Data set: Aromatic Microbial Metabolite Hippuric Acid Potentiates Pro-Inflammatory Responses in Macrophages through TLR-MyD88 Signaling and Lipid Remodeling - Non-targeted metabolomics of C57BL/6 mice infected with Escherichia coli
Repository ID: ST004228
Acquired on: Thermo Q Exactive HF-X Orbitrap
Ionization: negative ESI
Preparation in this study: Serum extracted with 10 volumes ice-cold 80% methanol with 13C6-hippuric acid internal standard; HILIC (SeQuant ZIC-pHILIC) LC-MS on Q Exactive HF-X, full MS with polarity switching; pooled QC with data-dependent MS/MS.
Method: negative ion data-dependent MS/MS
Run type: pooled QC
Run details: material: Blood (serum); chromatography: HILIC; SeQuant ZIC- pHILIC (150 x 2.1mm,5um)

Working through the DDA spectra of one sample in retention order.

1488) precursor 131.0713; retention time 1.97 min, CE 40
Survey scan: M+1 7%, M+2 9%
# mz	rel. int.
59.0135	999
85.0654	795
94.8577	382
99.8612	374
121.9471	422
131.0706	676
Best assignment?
The ion is C6H11O3-. Confidence 1.00.
Annotated peaks: 131.0706 C6H11O3- (precursor); 85.0654 C5H9O- (CH2O2 lost); 59.0135 C2H3O2- (C4H8O lost)

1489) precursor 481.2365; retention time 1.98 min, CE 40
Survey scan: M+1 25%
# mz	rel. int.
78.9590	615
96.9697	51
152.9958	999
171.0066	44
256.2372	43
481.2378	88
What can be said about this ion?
The ion is C25H38O7P-. Likely class: Glycerophospholipids. Confidence 0.97.
Annotated peaks: 481.2378 C25H38O7P- (precursor); 171.0066 C3H8O6P-; 152.9958 C3H6O5P-; 96.9697 H2O4P-; 78.9590 O3P-

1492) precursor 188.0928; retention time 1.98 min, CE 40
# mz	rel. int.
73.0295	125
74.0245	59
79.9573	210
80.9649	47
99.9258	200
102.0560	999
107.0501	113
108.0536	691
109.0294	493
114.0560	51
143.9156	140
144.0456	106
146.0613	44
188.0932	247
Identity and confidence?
The ion is C8H14NO4-. Confidence 0.93.
Annotated peaks: 188.0932 C8H14NO4- (precursor); 114.0560 C5H8NO2- (C3H6O2 lost); 109.0294 C6H5O2- (C2H9NO2 lost); 107.0501 C7H7O- (CH7NO3 lost); 102.0560 C4H8NO2- (C4H6O2 lost); 74.0245 C2H4NO2-; 73.0295 C3H5O2-
